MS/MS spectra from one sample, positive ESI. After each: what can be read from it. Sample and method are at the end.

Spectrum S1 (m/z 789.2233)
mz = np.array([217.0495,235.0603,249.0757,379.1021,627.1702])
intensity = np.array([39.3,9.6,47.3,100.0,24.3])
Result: No confident match or formula. Retention 274 s.

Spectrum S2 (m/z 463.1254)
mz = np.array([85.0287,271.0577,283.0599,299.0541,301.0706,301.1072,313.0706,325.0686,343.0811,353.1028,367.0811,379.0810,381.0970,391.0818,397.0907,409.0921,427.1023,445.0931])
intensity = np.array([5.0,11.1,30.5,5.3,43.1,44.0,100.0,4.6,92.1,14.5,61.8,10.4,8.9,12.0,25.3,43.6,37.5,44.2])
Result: Composition C22H23O11+; not identified further. Likely class: Flavonoids. Confidence 1.00. Retention 274 s.
Annotated peaks: m/z 85.0287 C4H5O2+; m/z 283.0599 C16H11O5+ (loss of C6H12O6); m/z 299.0541 C16H11O6+ (loss of C6H12O5); m/z 301.0706 C16H13O6+ (loss of C6H10O5); m/z 301.1072 C17H17O5+ (loss of C5H6O6); m/z 313.0706 C17H13O6+ (loss of C5H10O5); m/z 343.0811 C18H15O7+ (loss of C4H8O4); m/z 353.1028 C20H17O6+ (loss of C2H6O5); m/z 367.0811 C20H15O7+ (loss of C2H8O4); m/z 379.0810 C21H15O7+ (loss of CH8O4); m/z 381.0970 C21H17O7+ (loss of CH6O4); m/z 391.0818 C22H15O7+ (loss of H8O4); m/z 397.0907 C21H17O8+ (loss of CH6O3); m/z 409.0921 C22H17O8+ (loss of 3 H2O); m/z 427.1023 C22H19O9+ (loss of 2 H2O)

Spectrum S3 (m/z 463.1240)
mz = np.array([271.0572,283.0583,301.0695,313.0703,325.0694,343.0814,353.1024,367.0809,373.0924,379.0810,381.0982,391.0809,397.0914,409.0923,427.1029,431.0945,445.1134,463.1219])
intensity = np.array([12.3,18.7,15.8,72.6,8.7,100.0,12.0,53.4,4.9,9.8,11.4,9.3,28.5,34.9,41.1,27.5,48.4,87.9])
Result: Composition C22H23O11+; not identified further. Likely class: Flavonoids. Confidence 1.00. Retention 276 s.
Annotated peaks: m/z 301.0695 C16H13O6+ (loss of C6H10O5); m/z 313.0703 C17H13O6+ (loss of C5H10O5); m/z 325.0694 C18H13O6+ (loss of C4H10O5); m/z 343.0814 C18H15O7+ (loss of C4H8O4); m/z 353.1024 C20H17O6+ (loss of C2H6O5); m/z 367.0809 C20H15O7+ (loss of C2H8O4); m/z 373.0924 C19H17O8+ (loss of C3H6O3); m/z 379.0810 C21H15O7+ (loss of CH8O4); m/z 381.0982 C21H17O7+ (loss of CH6O4); m/z 391.0809 C22H15O7+ (loss of H8O4); m/z 397.0914 C21H17O8+ (loss of CH6O3); m/z 409.0923 C22H17O8+ (loss of 3 H2O); m/z 427.1029 C22H19O9+ (loss of 2 H2O); m/z 445.1134 C22H21O10+ (loss of H2O); m/z 463.1219 C22H23O11+ precursor

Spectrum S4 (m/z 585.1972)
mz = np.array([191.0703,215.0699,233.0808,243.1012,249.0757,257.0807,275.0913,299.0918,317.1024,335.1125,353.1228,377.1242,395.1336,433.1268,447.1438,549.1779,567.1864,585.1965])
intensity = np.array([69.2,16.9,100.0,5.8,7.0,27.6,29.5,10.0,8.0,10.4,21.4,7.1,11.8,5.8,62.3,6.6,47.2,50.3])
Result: Likely formula C30H32O12 ([M+H]+, ion C30H33O12+). Confidence 0.95. Retention 277 s.
Annotated peaks: m/z 191.0703 C11H11O3+; m/z 215.0699 C13H11O3+; m/z 233.0808 C13H13O4+; m/z 243.1012 C15H15O3+; m/z 249.0757 C13H13O5+; m/z 257.0807 C15H13O4+; m/z 275.0913 C15H15O5+; m/z 299.0918 C17H15O5+; m/z 317.1024 C17H17O6+; m/z 335.1125 C17H19O7+; m/z 353.1228 C17H21O8+; m/z 377.1242 C19H21O8+; m/z 395.1336 C19H23O9+ (loss of C11H10O3); m/z 433.1268 C25H21O7+ (loss of C5H12O5); m/z 447.1438 C26H23O7+ (loss of C4H10O5); m/z 549.1779 C30H29O10+ (loss of 2 H2O); m/z 567.1864 C30H31O11+ (loss of H2O); m/z 585.1965 C30H33O12+ precursor

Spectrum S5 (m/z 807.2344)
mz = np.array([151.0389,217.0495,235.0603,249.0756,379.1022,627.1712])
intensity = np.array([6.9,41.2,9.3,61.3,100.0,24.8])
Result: Not annotated. Retention 279 s.

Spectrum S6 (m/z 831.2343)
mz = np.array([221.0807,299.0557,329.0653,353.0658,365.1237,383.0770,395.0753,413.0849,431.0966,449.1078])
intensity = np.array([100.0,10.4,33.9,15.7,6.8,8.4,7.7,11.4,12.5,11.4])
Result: Likely formula C39H42O20 ([M+H]+, ion C39H43O20+). Confidence 1.00. Retention 279 s.
Chance of each structure for C39H42O20 [M+H]+: COc1cc(C=CC(=O)OCC2OC(Oc3cc4oc(-c5ccc(O)c(O)c5)cc(=O)c4c(O)c3C3OC(CO)C(O)C(O)C3O)C(O)C(O)C2O)cc(OC)c1OC (in silico): 0.12; COc1cc(C=CC(=O)OCC2OC(OC3C(c4c(O)cc5oc(-c6ccc(O)c(O)c6)cc(=O)c5c4O)OC(CO)C(O)C3O)C(O)C(O)C2O)cc(OC)c1OC (in silico): 0.10; not listed: 0.78
Annotated peaks: m/z 221.0807 C12H13O4+; m/z 299.0557 C16H11O6+; m/z 329.0653 C17H13O7+; m/z 353.0658 C19H13O7+; m/z 365.1237 C18H21O8+; m/z 383.0770 C20H15O8+; m/z 395.0753 C21H15O8+; m/z 413.0849 C21H17O9+; m/z 431.0966 C21H19O10+; m/z 449.1078 C21H21O11+

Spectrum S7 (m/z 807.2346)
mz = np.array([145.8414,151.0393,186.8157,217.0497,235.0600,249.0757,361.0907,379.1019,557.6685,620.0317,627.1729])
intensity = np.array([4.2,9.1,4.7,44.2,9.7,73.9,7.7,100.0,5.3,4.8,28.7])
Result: No annotation. Retention 280 s.

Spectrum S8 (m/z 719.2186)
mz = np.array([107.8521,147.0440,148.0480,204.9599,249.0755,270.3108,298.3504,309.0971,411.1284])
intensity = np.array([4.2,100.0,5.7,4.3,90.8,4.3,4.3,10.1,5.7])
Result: Likely formula C34H38O17 ([M+H]+, ion C34H39O17+). Confidence 0.98. Retention 281 s.
Chance of each structure for C34H38O17 [M+H]+: Aloenin B, COc1cc(-c2c(C)cc(OC3OC(CO)C(O)C(O)C3O)cc2OC2OC(CO)C(O)C(O)C2OC(=O)C=Cc2ccc(O)cc2)oc(=O)c1: 0.19; not listed: 0.81
Annotated peaks: m/z 147.0440 C9H7O2+; m/z 249.0755 C13H13O5+; m/z 309.0971 C15H17O7+; m/z 411.1284 C19H23O10+

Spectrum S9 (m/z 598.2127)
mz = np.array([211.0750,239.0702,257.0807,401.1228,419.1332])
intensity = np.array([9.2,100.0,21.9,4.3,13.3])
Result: Likely formula C27H32O14 ([M+NH4]+, ion C27H36NO14+). Confidence 0.99. Retention 283 s.
Annotated peaks: m/z 211.0750 C14H11O2+; m/z 239.0702 C15H11O3+; m/z 257.0807 C15H13O4+; m/z 401.1228 C21H21O8+ (loss of C6H15NO6); m/z 419.1332 C21H23O9+ (loss of C6H13NO5)

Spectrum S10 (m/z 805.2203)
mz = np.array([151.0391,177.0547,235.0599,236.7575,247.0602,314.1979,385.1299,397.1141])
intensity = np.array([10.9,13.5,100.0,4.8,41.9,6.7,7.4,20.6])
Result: No annotation. Retention 285 s.

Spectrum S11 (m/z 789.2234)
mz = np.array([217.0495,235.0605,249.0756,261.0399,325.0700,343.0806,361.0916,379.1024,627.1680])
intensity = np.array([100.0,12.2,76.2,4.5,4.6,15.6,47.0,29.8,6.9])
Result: Unknown. Retention 287 s.

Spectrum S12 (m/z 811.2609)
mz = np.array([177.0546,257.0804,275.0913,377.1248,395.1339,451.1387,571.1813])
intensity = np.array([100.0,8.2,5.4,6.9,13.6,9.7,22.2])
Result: No annotation. Retention 287 s.

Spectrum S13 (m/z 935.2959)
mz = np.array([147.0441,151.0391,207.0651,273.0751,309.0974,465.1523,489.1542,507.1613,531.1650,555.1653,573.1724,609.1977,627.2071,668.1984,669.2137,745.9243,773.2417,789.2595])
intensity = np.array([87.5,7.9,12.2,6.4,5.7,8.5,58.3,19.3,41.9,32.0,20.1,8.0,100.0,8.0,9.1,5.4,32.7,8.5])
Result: Unknown. Retention 290 s.

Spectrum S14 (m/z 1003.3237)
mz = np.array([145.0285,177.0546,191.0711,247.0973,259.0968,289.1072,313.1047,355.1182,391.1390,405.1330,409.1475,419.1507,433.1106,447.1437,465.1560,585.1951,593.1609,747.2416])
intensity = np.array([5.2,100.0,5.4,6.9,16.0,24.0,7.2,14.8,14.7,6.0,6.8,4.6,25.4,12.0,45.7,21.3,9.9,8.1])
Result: No annotation. Retention 291 s.

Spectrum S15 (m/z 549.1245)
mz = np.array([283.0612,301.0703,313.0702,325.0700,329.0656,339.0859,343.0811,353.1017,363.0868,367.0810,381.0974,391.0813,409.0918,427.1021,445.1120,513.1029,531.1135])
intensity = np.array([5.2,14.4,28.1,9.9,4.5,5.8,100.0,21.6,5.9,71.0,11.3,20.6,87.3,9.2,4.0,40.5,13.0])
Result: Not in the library, but it fragments like Swertiajaponin (COc1cc2oc(-c3ccc(O)c(O)c3)cc(=O)c2c(O)c1C1OC(CO)C(O)C(O)C1O) offset by +86.0004 = +C3H2O3. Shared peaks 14, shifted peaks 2. So [M+H]+ of C25H24O14. The link is tentative. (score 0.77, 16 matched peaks). Retention 293 s.
Annotated peaks: m/z 283.0612 C16H11O5+; m/z 301.0703 C16H13O6+; m/z 313.0702 C17H13O6+; m/z 325.0700 C18H13O6+; m/z 339.0859 C19H15O6+; m/z 343.0811 C18H15O7+; m/z 353.1017 C20H17O6+ (loss of C5H8O8); m/z 363.0868 C21H15O6+ (loss of C4H10O8); m/z 367.0810 C20H15O7+ (loss of C5H10O7); m/z 381.0974 C21H17O7+ (loss of C4H8O7); m/z 391.0813 C22H15O7+ (loss of C3H10O7); m/z 409.0918 C22H17O8+ (loss of C3H8O6); m/z 427.1021 C22H19O9+ (loss of C3H6O5); m/z 445.1120 C22H21O10+ (loss of C3H4O4); m/z 513.1029 C25H21O12+ (loss of 2 H2O); m/z 531.1135 C25H23O13+ (loss of H2O)

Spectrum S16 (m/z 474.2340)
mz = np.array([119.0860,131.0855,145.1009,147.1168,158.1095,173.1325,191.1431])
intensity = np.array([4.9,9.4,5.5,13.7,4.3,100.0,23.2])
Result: Likely formula C22H32O10 ([M+NH4]+, ion C22H36NO10+). Confidence 0.94. Retention 298 s.
Annotated peaks: m/z 119.0860 C9H11+; m/z 131.0855 C10H11+; m/z 145.1009 C11H13+; m/z 147.1168 C11H15+; m/z 173.1325 C13H17+; m/z 191.1431 C13H19O+

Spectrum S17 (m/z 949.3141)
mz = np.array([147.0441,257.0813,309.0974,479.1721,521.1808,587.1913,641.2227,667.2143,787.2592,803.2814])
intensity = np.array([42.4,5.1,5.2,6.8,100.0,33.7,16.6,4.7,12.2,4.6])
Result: Not annotated. Retention 299 s.

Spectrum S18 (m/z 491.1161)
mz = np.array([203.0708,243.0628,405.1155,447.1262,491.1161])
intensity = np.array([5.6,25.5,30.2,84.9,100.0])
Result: Likely formula C21H24O12 ([M+Na]+, ion C21H24NaO12+). Confidence 0.95. Retention 301 s.
Annotated peaks: m/z 203.0708 C12H11O3+; m/z 243.0628 C12H12NaO4+; m/z 405.1155 C18H22NaO9+ (loss of C3H2O3); m/z 447.1262 C20H24NaO10+ (loss of CO2); m/z 491.1161 C21H24NaO12+ precursor

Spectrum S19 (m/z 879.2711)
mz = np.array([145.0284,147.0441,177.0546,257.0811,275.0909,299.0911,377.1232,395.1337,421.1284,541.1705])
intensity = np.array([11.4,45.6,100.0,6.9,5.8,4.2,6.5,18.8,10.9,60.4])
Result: No annotation. Retention 302 s.

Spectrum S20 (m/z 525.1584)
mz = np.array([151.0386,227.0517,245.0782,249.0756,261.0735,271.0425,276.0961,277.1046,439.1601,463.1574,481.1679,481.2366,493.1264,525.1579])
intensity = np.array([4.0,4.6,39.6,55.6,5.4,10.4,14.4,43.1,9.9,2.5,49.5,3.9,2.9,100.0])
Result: Likely formula C22H30O13 ([M+Na]+, ion C22H30NaO13+). Confidence 0.99. Retention 303 s.
Annotated peaks: m/z 151.0386 C8H7O3+; m/z 227.0517 C8H12NaO6+; m/z 245.0782 C12H14NaO4+; m/z 249.0756 C13H13O5+; m/z 261.0735 C12H14NaO5+; m/z 271.0425 C9H12NaO8+; m/z 276.0961 C13H17NaO5+•; m/z 277.1046 C13H18NaO5+; m/z 463.1574 C21H28NaO10+ (loss of CH2O3); m/z 481.1679 C21H30NaO11+ (loss of CO2); m/z 525.1579 C22H30NaO13+ precursor

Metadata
Source: Aloe camperi
Instrument: Orbitrap Fusion
Study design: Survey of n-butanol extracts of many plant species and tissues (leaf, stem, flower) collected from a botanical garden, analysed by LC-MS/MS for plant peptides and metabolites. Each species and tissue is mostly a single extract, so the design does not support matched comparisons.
Setting: botanical garden, adult live plants
Material: leaf
Dataset: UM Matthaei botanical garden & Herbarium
